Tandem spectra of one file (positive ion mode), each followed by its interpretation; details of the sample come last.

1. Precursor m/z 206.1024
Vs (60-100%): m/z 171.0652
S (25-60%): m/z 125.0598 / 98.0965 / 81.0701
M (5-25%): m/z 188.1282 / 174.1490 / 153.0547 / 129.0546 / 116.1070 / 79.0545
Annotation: Composition C8H16NO5+; not identified further. Eluted at 56 s.
Peak assignments: 79.0545 = C6H7+; 81.0701 = C6H9+; 125.0598 = C7H9O2+; 129.0546 = C6H9O3+; 153.0547 = C8H9O3+; 171.0652 = C8H11O4+

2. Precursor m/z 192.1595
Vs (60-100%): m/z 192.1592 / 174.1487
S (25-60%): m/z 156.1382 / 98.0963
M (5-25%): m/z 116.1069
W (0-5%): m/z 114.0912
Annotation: [M+H]+ of Triisopropanolamine (C9H21NO3); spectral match. CC(O)CN(CC(C)O)CC(C)O. Eluted at 53 s.
Peak assignments: 98.0963 = C6H12N+; 114.0912 = C6H12NO+; 116.1069 = C6H14NO+; 156.1382 = C9H18NO+; 174.1487 = C9H20NO2+; 192.1592 = precursor

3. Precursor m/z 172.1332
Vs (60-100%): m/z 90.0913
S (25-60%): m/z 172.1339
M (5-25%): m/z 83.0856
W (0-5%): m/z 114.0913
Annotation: Composition C9H18NO2+; not identified further. Eluted at 57 s.
Peak assignments: 83.0856 = C6H11+; 90.0913 = C4H12NO+; 114.0913 = C6H12NO+; 172.1339 = precursor

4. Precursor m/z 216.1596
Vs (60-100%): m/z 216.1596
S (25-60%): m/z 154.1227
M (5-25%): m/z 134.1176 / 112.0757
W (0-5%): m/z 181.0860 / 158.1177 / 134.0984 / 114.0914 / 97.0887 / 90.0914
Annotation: Composition C11H22NO3+; not identified further. Eluted at 52 s.
Peak assignments: 90.0914 = C4H12NO+; 112.0757 = C6H10NO+; 114.0914 = C6H12NO+; 134.1176 = C6H16NO2+; 154.1227 = C9H16NO+; 158.1177 = C8H16NO2+; 216.1596 = precursor

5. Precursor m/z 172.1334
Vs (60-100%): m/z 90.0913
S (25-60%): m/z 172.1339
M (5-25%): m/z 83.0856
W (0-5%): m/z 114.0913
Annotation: Composition C9H18NO2+; not identified further. Eluted at 63 s.
Peak assignments: 83.0856 = C6H11+; 90.0913 = C4H12NO+; 114.0913 = C6H12NO+; 172.1339 = precursor

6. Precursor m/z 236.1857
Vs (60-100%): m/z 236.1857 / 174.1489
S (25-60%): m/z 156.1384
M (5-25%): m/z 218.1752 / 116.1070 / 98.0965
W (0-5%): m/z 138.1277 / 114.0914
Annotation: C11H26NO4+; most likely C11H25NO4 as [M+H]+. No structure assigned. Eluted at 56 s.
Peak assignments: 98.0965 = C6H12N+; 114.0914 = C6H12NO+; 116.1070 = C6H14NO+; 138.1277 = C9H16N+; 156.1384 = C9H18NO+; 174.1489 = C9H20NO2+; 218.1752 = C11H24NO3+; 236.1857 = precursor
Chance of each structure for C11H25NO4 [M+H]+: CC(O)CN(CC(C)O)CC(C)OCCO (38%); other (62%)

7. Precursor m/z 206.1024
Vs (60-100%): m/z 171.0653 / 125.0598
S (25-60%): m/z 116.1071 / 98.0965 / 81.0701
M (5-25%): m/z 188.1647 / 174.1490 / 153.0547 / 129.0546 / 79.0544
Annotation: Composition C8H16NO5+; not identified further. Eluted at 63 s.
Peak assignments: 79.0544 = C6H7+; 81.0701 = C6H9+; 125.0598 = C7H9O2+; 129.0546 = C6H9O3+; 153.0547 = C8H9O3+; 171.0653 = C8H11O4+

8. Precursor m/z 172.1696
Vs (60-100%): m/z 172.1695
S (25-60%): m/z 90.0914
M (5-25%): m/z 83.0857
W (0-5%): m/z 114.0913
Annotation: C10H22NO+; most likely C10H21NO as [M+H]+. No structure assigned. Eluted at 51 s.
Peak assignments: 83.0857 = C6H11+; 90.0914 = C4H12NO+; 114.0913 = C6H12NO+; 172.1695 = precursor

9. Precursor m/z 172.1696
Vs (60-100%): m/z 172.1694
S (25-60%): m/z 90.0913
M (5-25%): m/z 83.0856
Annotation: C10H22NO+; most likely C10H21NO as [M+H]+. No structure assigned. Eluted at 69 s.
Peak assignments: 83.0856 = C6H11+; 90.0913 = C4H12NO+; 172.1694 = precursor

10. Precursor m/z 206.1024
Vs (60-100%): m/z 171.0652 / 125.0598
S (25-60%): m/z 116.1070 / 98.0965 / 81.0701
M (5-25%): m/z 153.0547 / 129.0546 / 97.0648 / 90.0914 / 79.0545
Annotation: Composition C8H16NO5+; not identified further. Eluted at 68 s.
Peak assignments: 79.0545 = C6H7+; 81.0701 = C6H9+; 97.0648 = C6H9O+; 125.0598 = C7H9O2+; 129.0546 = C6H9O3+; 153.0547 = C8H9O3+; 171.0652 = C8H11O4+

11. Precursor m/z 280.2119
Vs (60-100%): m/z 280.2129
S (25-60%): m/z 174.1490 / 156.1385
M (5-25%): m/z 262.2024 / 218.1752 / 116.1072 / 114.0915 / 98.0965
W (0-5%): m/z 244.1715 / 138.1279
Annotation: Composition C13H30NO5+; not identified further. Eluted at 52 s.
Peak assignments: 98.0965 = C6H12N+; 114.0915 = C6H12NO+; 116.1072 = C6H14NO+; 138.1279 = C9H16N+; 174.1490 = C9H20NO2+; 218.1752 = C11H24NO3+; 262.2024 = C13H28NO4+; 280.2129 = precursor

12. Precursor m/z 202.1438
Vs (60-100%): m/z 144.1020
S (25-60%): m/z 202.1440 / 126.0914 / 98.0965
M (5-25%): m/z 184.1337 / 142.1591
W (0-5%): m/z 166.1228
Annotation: Composition C10H20NO3+; not identified further. Eluted at 63 s.
Peak assignments: 98.0965 = C6H12N+; 126.0914 = C7H12NO+; 144.1020 = C7H14NO2+; 166.1228 = C10H16NO+; 184.1337 = C10H18NO2+; 202.1440 = precursor

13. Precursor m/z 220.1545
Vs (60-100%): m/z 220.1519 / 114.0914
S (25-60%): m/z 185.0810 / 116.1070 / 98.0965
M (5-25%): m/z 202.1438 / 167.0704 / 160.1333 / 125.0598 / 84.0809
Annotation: No annotation. Eluted at 64 s.

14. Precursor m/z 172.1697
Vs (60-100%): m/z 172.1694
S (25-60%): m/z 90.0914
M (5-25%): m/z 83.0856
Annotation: C10H22NO+; most likely C10H21NO as [M+H]+. No structure assigned. Eluted at 63 s.
Peak assignments: 83.0856 = C6H11+; 90.0914 = C4H12NO+; 172.1694 = precursor

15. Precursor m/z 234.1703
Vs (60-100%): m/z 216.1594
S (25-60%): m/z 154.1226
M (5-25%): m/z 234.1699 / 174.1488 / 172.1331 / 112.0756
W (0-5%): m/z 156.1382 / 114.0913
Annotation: C11H24NO4+; most likely C11H23NO4 as [M+H]+. No structure assigned. Eluted at 58 s.
Peak assignments: 112.0756 = C6H10NO+; 114.0913 = C6H12NO+; 154.1226 = C9H16NO+; 156.1382 = C9H18NO+; 172.1331 = C9H18NO2+; 174.1488 = C9H20NO2+; 216.1594 = C11H22NO3+; 234.1699 = precursor

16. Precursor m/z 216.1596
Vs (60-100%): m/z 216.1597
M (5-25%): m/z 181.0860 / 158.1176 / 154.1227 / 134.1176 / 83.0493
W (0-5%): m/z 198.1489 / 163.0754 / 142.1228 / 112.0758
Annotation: Composition C11H22NO3+; not identified further. Eluted at 64 s.
Peak assignments: 83.0493 = C5H7O+; 112.0758 = C6H10NO+; 134.1176 = C6H16NO2+; 142.1228 = C8H16NO+; 154.1227 = C9H16NO+; 158.1176 = C8H16NO2+; 198.1489 = C11H20NO2+; 216.1597 = precursor

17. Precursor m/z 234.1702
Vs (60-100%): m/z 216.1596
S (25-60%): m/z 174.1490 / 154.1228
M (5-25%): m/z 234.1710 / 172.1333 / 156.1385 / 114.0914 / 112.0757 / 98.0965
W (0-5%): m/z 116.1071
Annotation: C11H24NO4+; most likely C11H23NO4 as [M+H]+. No structure assigned. Eluted at 52 s.
Peak assignments: 98.0965 = C6H12N+; 112.0757 = C6H10NO+; 114.0914 = C6H12NO+; 116.1071 = C6H14NO+; 154.1228 = C9H16NO+; 156.1385 = C9H18NO+; 172.1333 = C9H18NO2+; 174.1490 = C9H20NO2+; 216.1596 = C11H22NO3+; 234.1710 = precursor

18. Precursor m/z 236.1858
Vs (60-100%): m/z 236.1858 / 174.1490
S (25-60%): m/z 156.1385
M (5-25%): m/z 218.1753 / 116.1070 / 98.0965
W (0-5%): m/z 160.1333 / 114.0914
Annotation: C11H26NO4+; most likely C11H25NO4 as [M+H]+. No structure assigned. Eluted at 62 s.
Peak assignments: 98.0965 = C6H12N+; 114.0914 = C6H12NO+; 116.1070 = C6H14NO+; 156.1385 = C9H18NO+; 160.1333 = C8H18NO2+; 174.1490 = C9H20NO2+; 218.1753 = C11H24NO3+; 236.1858 = precursor
Chance of each structure for C11H25NO4 [M+H]+: CC(O)CN(CC(C)O)CC(C)OCCO (38%); other (62%)

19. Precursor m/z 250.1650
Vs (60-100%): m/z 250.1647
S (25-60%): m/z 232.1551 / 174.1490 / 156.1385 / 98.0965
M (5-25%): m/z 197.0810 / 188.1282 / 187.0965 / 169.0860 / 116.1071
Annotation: Composition C11H24NO5+; not identified further. Eluted at 62 s.
Peak assignments: 98.0965 = C6H12N+; 116.1071 = C6H14NO+; 156.1385 = C9H18NO+; 169.0860 = C9H13O3+; 174.1490 = C9H20NO2+; 187.0965 = C9H15O4+; 188.1282 = C9H18NO3+; 232.1551 = C11H22NO4+; 250.1647 = precursor

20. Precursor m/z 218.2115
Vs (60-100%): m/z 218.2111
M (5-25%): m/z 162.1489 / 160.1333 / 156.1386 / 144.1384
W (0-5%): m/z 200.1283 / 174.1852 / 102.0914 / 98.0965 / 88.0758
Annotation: Composition C12H28NO2+; not identified further. Eluted at 55 s.
Peak assignments: 88.0758 = C4H10NO+; 98.0965 = C6H12N+; 102.0914 = C5H12NO+; 144.1384 = C8H18NO+; 156.1386 = C9H18NO+; 160.1333 = C8H18NO2+; 162.1489 = C8H20NO2+; 174.1852 = C10H24NO+; 218.2111 = precursor
Chance of each structure for C12H28NO2 [M]+: dibutyl-bis(2-hydroxyethyl)azanium, CCCC[N+](CCO)(CCO)CCCC (30%); other (70%)

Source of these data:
Source given for the study: environmental samples
Mass spectrometer: Q Exactive
Study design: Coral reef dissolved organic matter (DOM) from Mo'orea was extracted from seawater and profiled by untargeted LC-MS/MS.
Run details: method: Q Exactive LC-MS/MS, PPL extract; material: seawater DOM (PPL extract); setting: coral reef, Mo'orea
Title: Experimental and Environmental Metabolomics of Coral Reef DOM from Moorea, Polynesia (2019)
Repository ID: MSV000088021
